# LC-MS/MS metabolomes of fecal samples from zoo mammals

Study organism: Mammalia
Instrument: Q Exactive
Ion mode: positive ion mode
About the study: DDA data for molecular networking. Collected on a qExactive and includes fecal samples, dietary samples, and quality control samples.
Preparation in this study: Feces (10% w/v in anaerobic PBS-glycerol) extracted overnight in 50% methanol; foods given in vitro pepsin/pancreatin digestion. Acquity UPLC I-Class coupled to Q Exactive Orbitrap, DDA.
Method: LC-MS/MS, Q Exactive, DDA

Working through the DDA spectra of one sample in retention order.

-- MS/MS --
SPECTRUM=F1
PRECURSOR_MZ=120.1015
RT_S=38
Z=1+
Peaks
56.0497,2.5 = C3H6N+; 57.0337,1.3; 58.0654,54.6 = C3H8N+; 72.0808,2.6 = C4H10N+; 74.0599,5.0 = C3H8NO+; 84.0807,33.8 = C5H10N+
84.9596,1.1; 91.0541,1.7; 102.0547,1.3; 102.0912,39.4 = C5H12NO+; 120.1018,100.0 = precursor
Call: C5H14NO2+; most likely C5H13NO2 as [M+H]+. No structure assigned. Estimated probability 0.99.
Candidates for C5H13NO2 [M+H]+, with the chance of each: 3-(ethylamino)propane-1,2-diol, CCNCC(O)CO: 0.16; other: 0.84

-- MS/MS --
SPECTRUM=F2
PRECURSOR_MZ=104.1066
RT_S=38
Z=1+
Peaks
58.0654,10.3 = C3H8N+ dimethyliminium; 60.0810,14.4 = C3H10N+ protonated trimethylamine; 104.1068,100.0 = precursor
Call: C5H14NO, seen as [M]+; assigned to Choline, C[N+](C)(C)CCO. Likely class: Organonitrogen compounds. Estimated probability 0.93.
Candidates for C5H14NO [M]+, with the chance of each: Choline, C[N+](C)(C)CCO: 0.93; other: 0.07

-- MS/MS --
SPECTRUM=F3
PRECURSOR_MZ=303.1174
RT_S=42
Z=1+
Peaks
70.0651,6.1 = C4H8N+; 72.0808,4.5 = C4H10N+; 84.0808,5.6 = C5H10N+; 100.0391,16.6 = C4H6NO2+; 102.0549,6.8 = C4H8NO2+; 112.0390,6.3 = C5H6NO2+
112.0757,13.2 = C6H10NO+; 114.0550,7.6 = C5H8NO2+; 129.1021,5.3 = C6H13N2O+; 140.0705,38.4 = C7H10NO2+; 144.0655,9.1 = C6H10NO3+; 156.0649,9.1 = C7H10NO3+
158.0811,19.3 = C7H12NO3+; 166.0494,5.4 = C8H8NO3+; 184.0603,69.4 = C8H10NO4+; 195.0765,4.0; 202.0707,100.0 = C8H12NO5+; 213.1234,4.4 = C10H17N2O3+
221.0911,5.7 = C11H13N2O3+; 225.0873,5.8 = C10H13N2O4+; 229.0192,11.4; 239.1018,10.0 = C11H15N2O4+; 249.0861,6.3 = C12H13N2O4+; 257.1119,8.0
267.0971,21.7 = C12H15N2O5+; 285.1082,19.8 = C12H17N2O6+; 285.1450,6.1; 303.1196,65.9 = precursor
Call: C12H19N2O7+; most likely C12H18N2O7 as [M+H]+. No structure assigned. Estimated probability 0.78.
Candidates, with the chance of each: 3''-deamino-3''-oxonicotianamine, O=C(O)C(=O)CCNC(CCN1CCC1C(=O)O)C(=O)O as [M+H]+: 0.38; Mugineic acid, O=C(O)C(O)CCNC(C(=O)O)C(O)CN1CCC1C(=O)O as [M+H-H2O]+: 0.10; other: 0.52

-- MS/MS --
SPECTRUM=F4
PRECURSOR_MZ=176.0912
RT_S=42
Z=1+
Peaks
58.0654,3.2 = C3H8N+; 70.0652,20.9 = C4H8N+; 71.0685,2.3; 72.0809,3.1; 84.0807,2.0 = C5H10N+; 86.0599,2.4 = C4H8NO+
87.0440,57.7; 90.0549,19.0; 98.0600,43.4 = C5H8NO+; 101.0597,5.1; 112.0756,57.3 = C6H10NO+; 113.0794,3.6
114.0548,2.9 = C5H8NO2+; 115.0582,3.2; 116.0705,99.8 = C5H10NO2+; 128.0704,4.3 = C6H10NO2+; 129.0741,19.1; 129.1023,2.5
130.0862,30.3 = C6H12NO2+; 130.1229,2.4; 140.0706,24.5 = C7H10NO2+; 140.1068,6.1; 158.0811,13.8 = C7H12NO3+; 158.1177,2.1
176.0916,100.0 = precursor
Call: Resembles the [M+H]+ spectrum of a known compound (CC(O)CNC(CC(=O)O)C(=O)O, m/z 192.0866); the precursor differs by -O. Likely C7H13NO4, observed as [M+H]+. Treat the relationship as a lead only.

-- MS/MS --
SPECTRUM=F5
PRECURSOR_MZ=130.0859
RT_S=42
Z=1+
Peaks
57.0338,2.7; 70.0652,13.9 = C4H8N+; 84.0444,10.8 = C4H6NO+; 84.0807,100.0 = C5H10N+; 130.0862,63.5 = precursor
Call: Composition C6H12NO2+; not identified further. Likely class: Carboxylic acids and derivatives. Possibly formed in the source. Estimated probability 1.00.

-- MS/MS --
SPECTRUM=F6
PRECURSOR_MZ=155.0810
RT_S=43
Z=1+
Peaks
67.0544,1.7 = C5H7+; 71.0494,0.6; 72.9371,1.5; 81.0698,1.6 = C6H9+; 85.0647,1.1 = C5H9O+; 93.0698,0.5
95.0497,1.8 = C6H7O+; 95.0604,7.9 = C5H7N2+; 95.0856,1.5; 96.0444,0.6; 109.0646,1.8; 109.0759,4.2 = C6H9N2+
109.1010,1.9; 110.0600,0.6; 110.0837,1.9; 111.0441,1.0 = C6H7O2+; 111.0916,1.1 = C6H11N2+; 113.9636,5.2
115.0365,1.4; 127.0752,1.2; 131.9740,0.6; 133.0346,2.3; 137.0708,24.0 = C7H9N2O+; 137.0954,0.6
138.0910,0.5; 155.0814,100.0 = precursor
Call: C7H11N2O2+; most likely C7H10N2O2 as [M+H]+. No structure assigned. Estimated probability 0.98.

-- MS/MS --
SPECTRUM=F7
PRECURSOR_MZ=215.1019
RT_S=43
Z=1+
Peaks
57.0337,1.6; 61.0287,2.3; 95.0854,4.2 = C7H11+; 107.0601,4.3 = C6H7N2+; 114.0913,29.4 = C6H12NO+; 116.1068,14.4 = C6H14NO+
123.0552,2.0; 128.1069,2.6; 129.0544,1.9; 131.0603,2.0; 133.0760,16.2 = C8H9N2+; 134.0603,1.9
137.0708,25.9 = C7H9N2O+; 141.0007,3.3; 149.0706,4.7 = C8H9N2O+; 151.0863,6.3 = C8H11N2O+; 152.0698,3.2; 153.0655,5.2 = C7H9N2O2+
161.0708,35.9 = C9H9N2O+; 167.0811,7.0 = C8H11N2O2+; 169.0974,1.7; 179.0813,72.0 = C9H11N2O2+; 197.0919,79.1 = C9H13N2O3+; 215.1026,100.0 = precursor
Call: C9H15N2O4+; most likely C9H14N2O4 as [M+H]+. No structure assigned. Estimated probability 0.95.

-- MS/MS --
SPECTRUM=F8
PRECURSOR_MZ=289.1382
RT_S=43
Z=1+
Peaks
70.0652,4.9 = C4H8N+; 84.0807,2.0 = C5H10N+; 100.0756,4.2 = C5H10NO+; 116.0705,7.7 = C5H10NO2+; 126.0554,1.6; 128.0705,1.4
130.0862,1.4; 163.0861,1.7 = C9H11N2O+; 175.0863,10.0 = C10H11N2O+; 175.1189,2.0; 179.0817,1.6; 181.0964,4.3 = C9H13N2O2+
189.1021,2.2 = C11H13N2O+; 193.0973,6.2 = C10H13N2O2+; 205.0967,2.8 = C11H13N2O2+; 207.1114,1.3; 209.0606,1.2; 211.1060,6.6
214.9352,2.0; 217.0970,17.9 = C12H13N2O2+; 223.1074,1.7 = C11H15N2O3+; 235.1073,15.5 = C12H15N2O3+; 241.1165,1.7; 245.1138,1.2
253.1175,15.1 = C12H17N2O4+; 271.1284,40.1 = C12H19N2O5+; 271.1730,1.5; 289.1393,100.0 = precursor
Call: C12H21N2O6+; most likely C12H20N2O6 as [M+H]+. No structure assigned. Likely class: Diazines. Estimated probability 0.96.
Candidates for C12H20N2O6 [M+H]+, with the chance of each: 4-[6-(2,3,4-trihydroxybutyl)pyrazin-2-yl]butane-1,2,3-triol, OCC(O)C(O)Cc1cncc(CC(O)C(O)CO)n1: 0.09; 4-[5-(2,3,4-trihydroxybutyl)pyrazin-2-yl]butane-1,2,3-triol, OCC(O)C(O)Cc1cnc(CC(O)C(O)CO)cn1 (in silico): 0.08; 1-[5-(3,4-dihydroxybutyl)pyrazin-2-yl]butane-1,2,3,4-tetrol, OCC(O)CCc1cnc(C(O)C(O)C(O)CO)cn1: 0.04; other: 0.79

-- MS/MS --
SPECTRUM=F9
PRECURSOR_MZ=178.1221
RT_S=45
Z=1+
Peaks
55.9347,1.7; 57.0337,1.4 = C3H5O+; 58.0654,12.5 = C3H8N+; 60.0446,10.5 = C2H6NO+; 71.9292,1.4; 72.9370,3.5
88.0216,1.2; 90.9475,3.4; 91.0541,18.1 = C7H7+; 104.0392,5.6; 105.9629,2.9; 112.0280,15.2
119.0490,26.2 = C8H7O+; 120.0143,2.6; 121.0333,1.2; 129.9708,1.4; 131.0899,1.5; 132.0529,1.2
132.0656,1.9; 133.0345,2.3; 138.0400,1.2; 141.0577,2.1; 146.9737,2.1; 149.9610,1.7
156.0505,2.9; 160.0966,1.3; 164.9844,2.7; 178.1223,100.0 = precursor
Call: Composition C11H16NO+; not identified further. Estimated probability 0.93.
Candidates for C11H16NO [M]+, with the chance of each: trimethyl(phenacyl)azanium, C[N+](C)(C)CC(=O)c1ccccc1: 0.21; other: 0.79

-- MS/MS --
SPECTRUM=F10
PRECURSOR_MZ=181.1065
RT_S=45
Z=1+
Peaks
57.0338,100.0 = C3H5O+; 59.0494,51.4 = C3H7O+; 71.0492,57.4 = C4H7O+; 75.0440,85.6 = C3H7O2+; 87.0440,21.0 = C4H7O2+; 89.0596,62.0 = C4H9O2+
93.0546,10.4 = C3H9O3+; 93.0698,9.8; 105.0333,12.6; 107.0701,15.4 = C4H11O3+; 107.0854,14.5; 112.0280,27.9
121.1012,23.2; 123.0805,9.8; 131.0015,14.6; 131.0703,14.7 = C6H11O3+; 135.0319,13.9; 135.0805,16.6
135.1166,11.0; 140.0412,78.1; 149.0120,18.2; 149.0236,13.6; 149.0463,43.7; 158.0481,22.6
163.0605,23.4; 163.0751,12.9; 163.1118,16.3; 167.0553,13.1
Call: C7H17O5+; most likely C7H16O5 as [M+H]+. No structure assigned. Estimated probability 0.93.
Candidates for C7H16O5 [M+H]+, with the chance of each: 3-(2-hydroxy-3-methoxypropoxy)propane-1,2-diol, COCC(O)COCC(O)CO: 0.11; 3-[(2S)-3-hydroxy-2-methoxypropoxy]propane-1,2-diol, COC(CO)COCC(O)CO: 0.08; COCC(CO)OC(CO)CO (in silico): 0.03; other: 0.78

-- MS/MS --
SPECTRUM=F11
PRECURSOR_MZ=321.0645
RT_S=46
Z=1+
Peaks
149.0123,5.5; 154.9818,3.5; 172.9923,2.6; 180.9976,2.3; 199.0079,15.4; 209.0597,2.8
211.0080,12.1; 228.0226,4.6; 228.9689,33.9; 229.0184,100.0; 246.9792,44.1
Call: Not annotated.

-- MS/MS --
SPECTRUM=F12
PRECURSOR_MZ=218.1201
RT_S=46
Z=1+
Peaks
62.9903,2.9; 72.0810,3.2; 79.0542,5.6 = C6H7+; 81.0004,87.0 = CH5O2S+; 81.0698,4.4 = C6H9+; 82.0652,7.6 = C5H8N+
93.0698,22.1 = C7H9+; 95.0854,5.4 = C7H11+; 96.0807,6.7 = C6H10N+; 101.0601,2.9; 111.0442,7.5 = C6H7O2+; 121.1011,11.9 = C9H13+
126.0550,4.9 = C6H8NO2+; 128.0699,5.8 = C6H10NO2+; 129.0549,3.1; 131.0014,8.8; 138.0918,3.0; 138.1276,55.3 = C9H16N+
149.0120,22.6; 155.0703,15.5; 158.0817,2.9; 167.0223,6.0; 172.0604,8.6; 172.0966,6.4
173.0812,10.4; 177.0071,13.5; 200.0904,5.0; 218.1214,100.0 = precursor
Call: C10H20NO2S+; most likely C10H19NO2S as [M+H]+. No structure assigned. Estimated probability 0.92.
Candidates for C10H19NO2S [M+H]+, with the chance of each: 9-methylsulfonylnonanenitrile, CS(=O)(=O)CCCCCCCCC#N: 0.46; other: 0.54

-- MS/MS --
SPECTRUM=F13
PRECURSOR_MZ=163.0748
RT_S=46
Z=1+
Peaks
57.0338,3.1; 71.0492,3.0; 74.0599,3.4; 81.0004,3.5; 84.0444,2.3; 89.0597,3.6
102.0548,2.2; 103.0390,2.3; 105.0334,100.0 = C7H5O+; 107.0855,3.0; 112.9909,3.2; 116.0705,11.7
120.0656,5.8; 121.0143,2.4; 121.0643,2.5; 121.9579,4.8; 122.0120,2.2; 131.0014,5.7
135.0319,2.2; 149.0120,6.2; 163.0752,49.6 = precursor
Call: C10H11O2+; most likely C10H10O2 as [M+H]+. No structure assigned. Estimated probability 0.95.
Candidates for C10H10O2 [M+H]+, with the chance of each: Allyl benzoate, C=CCOC(=O)c1ccccc1: 0.25; Benzoylacetone, CC(=O)CC(=O)c1ccccc1: 0.17; 3-methyl-2,4-benzodioxepine, CC1OC=c2ccccc2=CO1: 0.16; 3-hydroxy-1-phenylbut-3-en-1-one, C=C(O)CC(=O)c1ccccc1: 0.07; other: 0.35

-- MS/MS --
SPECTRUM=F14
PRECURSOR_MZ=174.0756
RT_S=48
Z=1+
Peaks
70.0652,6.8 = C4H8N+; 71.0491,11.6 = C4H7O+; 73.0285,4.7 = C3H5O2+; 82.0650,6.1 = C5H8N+; 84.0446,11.9 = C4H6NO+; 86.0600,11.1 = C4H8NO+
98.9839,6.4; 99.0439,16.1 = C5H7O2+; 103.0241,4.5; 110.0599,6.4 = C6H8NO+; 111.0442,6.5 = C6H7O2+; 112.0281,5.5
113.9633,6.1; 114.0549,38.0 = C5H8NO2+; 118.9672,5.0; 128.0705,100.0 = C6H10NO2+; 128.1070,7.6; 132.0657,4.5 = C5H10NO3+
133.0345,49.2; 135.0232,5.8; 138.0400,5.6; 146.9741,5.3; 151.0451,13.9; 155.0703,5.4
156.0509,38.5; 156.0658,58.4 = C7H10NO3+; 156.1023,5.0; 174.0750,36.6 = precursor
Call: Composition C7H12NO4+; not identified further. Estimated probability 1.00.

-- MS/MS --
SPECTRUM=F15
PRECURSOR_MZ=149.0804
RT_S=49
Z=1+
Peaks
56.9651,5.2; 57.0338,100.0 = C3H5O+; 59.0494,14.5 = C3H7O+; 75.0440,70.9 = C3H7O2+; 83.0491,5.3 = C5H7O+; 84.0444,3.9
87.0440,36.5 = C4H7O2+; 101.0595,9.1 = C5H9O2+; 103.0226,9.0; 112.0280,67.9; 112.9911,6.8; 119.0701,3.7
121.0336,26.0; 131.0014,10.5; 131.0703,28.8 = C6H11O3+; 149.0810,24.6 = precursor
Call: Composition C6H13O4+; not identified further. Estimated probability 1.00.

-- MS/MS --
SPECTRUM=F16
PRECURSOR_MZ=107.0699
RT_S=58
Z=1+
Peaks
56.9650,7.3; 57.0338,50.5 = C3H5O+; 59.0494,100.0 = C3H7O+; 60.0446,5.3; 70.0650,2.6; 71.0491,30.2 = C4H7O+
75.0096,4.7; 75.0441,5.1 = C3H7O2+; 79.0541,8.6; 84.0149,14.7; 88.0756,4.2; 89.0596,6.3 = C4H9O2+
91.0542,3.0; 93.0202,5.2
Call: C4H11O3+; most likely C4H10O3 as [M+H]+. No structure assigned. Estimated probability 1.00.
Candidates for C4H10O3 [M+H]+, with the chance of each: 1-Deoxy-threitol, CC(O)C(O)CO: 0.44; 1,2,4-Butanetriol, OCCC(O)CO: 0.07; 2-(hydroxymethyl)propane-1,3-diol, OCC(CO)CO: 0.03; other: 0.46

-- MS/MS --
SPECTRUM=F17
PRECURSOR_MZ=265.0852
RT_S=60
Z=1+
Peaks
57.0702,4.9; 69.0700,1.1; 95.0855,1.6; 109.1012,1.1; 121.1010,1.6; 135.0229,7.5
135.1165,1.0; 137.0595,1.0; 149.0121,1.9; 153.0339,3.4; 163.0275,3.1; 164.9847,2.0
166.0718,1.7; 173.0387,8.0; 182.9499,1.2; 191.0493,19.0; 201.0334,1.4; 205.0637,1.5
209.0597,42.0 = C14H9O2+; 209.1168,1.2; 217.0651,1.9 = C16H9O+; 219.0527,11.0; 225.0425,1.0; 229.0654,3.7 = C17H9O+
235.0751,20.9 = C16H11O2+; 237.0655,15.5; 247.0757,21.7 = C17H11O2+; 265.0859,100.0 = precursor
Call: Formula only (level 4): ion C17H13O3+; adduct uncertain.

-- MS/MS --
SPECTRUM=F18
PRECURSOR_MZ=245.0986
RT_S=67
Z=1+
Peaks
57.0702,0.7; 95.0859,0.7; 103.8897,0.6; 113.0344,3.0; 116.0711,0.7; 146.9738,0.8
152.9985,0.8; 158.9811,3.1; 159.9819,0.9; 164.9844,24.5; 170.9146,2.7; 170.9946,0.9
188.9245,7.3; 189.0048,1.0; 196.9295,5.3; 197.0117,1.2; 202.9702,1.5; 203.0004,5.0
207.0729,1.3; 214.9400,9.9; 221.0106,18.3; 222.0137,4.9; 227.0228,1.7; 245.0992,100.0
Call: Unknown.

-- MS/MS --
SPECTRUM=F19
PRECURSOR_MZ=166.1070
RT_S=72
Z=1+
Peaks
57.0338,20.6 = C3H5O+; 59.0494,3.3; 75.0440,27.6 = C3H7O2+; 83.0491,2.5; 83.0603,3.1; 87.0441,11.6 = C4H7O2+
93.0546,2.7; 95.0855,3.1; 101.0598,4.9 = C5H9O2+; 107.0853,2.2; 119.0705,2.9; 131.0015,4.9
131.0703,27.4 = C6H11O3+; 146.9734,5.3; 147.9764,3.6; 149.0122,9.4; 149.0446,3.2; 149.0808,100.0 = C6H13O4+
166.1076,2.4 = precursor
Call: C6H16NO4+; most likely C6H12O4 as [M+NH4]+. No structure assigned. Estimated probability 0.98.
Candidates for C6H12O4 [M+NH4]+, with the chance of each: Glycerol 1-propanoate, CCC(=O)OCC(O)CO: 0.12; 3-(oxiran-2-ylmethoxy)propane-1,2-diol, OCC(O)COCC1CO1: 0.11; 2-(2-hydroxyethyl)-1,3-dioxan-5-ol, OCCC1OCC(O)CO1: 0.07; [5-(hydroxymethyl)-1,4-dioxan-2-yl]methanol, OCC1COC(CO)CO1: 0.05; other: 0.65

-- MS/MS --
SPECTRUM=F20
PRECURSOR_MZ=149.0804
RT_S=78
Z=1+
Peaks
56.9651,3.5; 57.0338,100.0 = C3H5O+; 59.0493,12.9 = C3H7O+; 75.0440,76.6 = C3H7O2+; 83.0491,5.8 = C5H7O+; 87.0440,35.9 = C4H7O2+
89.0596,2.2 = C4H9O2+; 101.0598,8.3 = C5H9O2+; 112.0280,9.1; 112.9909,5.7; 119.0707,4.0 = C5H11O3+; 130.9664,2.9
131.0017,5.8; 131.0702,25.3 = C6H11O3+; 131.9298,2.6; 149.0808,22.2 = precursor
Call: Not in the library, but it fragments like Ethylene glycol diglycidyl ether (C(COCC1CO1)OCC1CO1) offset by -26.0157 = -C2H2. So [M+H]+ of C6H12O4. The scaffold is a hypothesis.
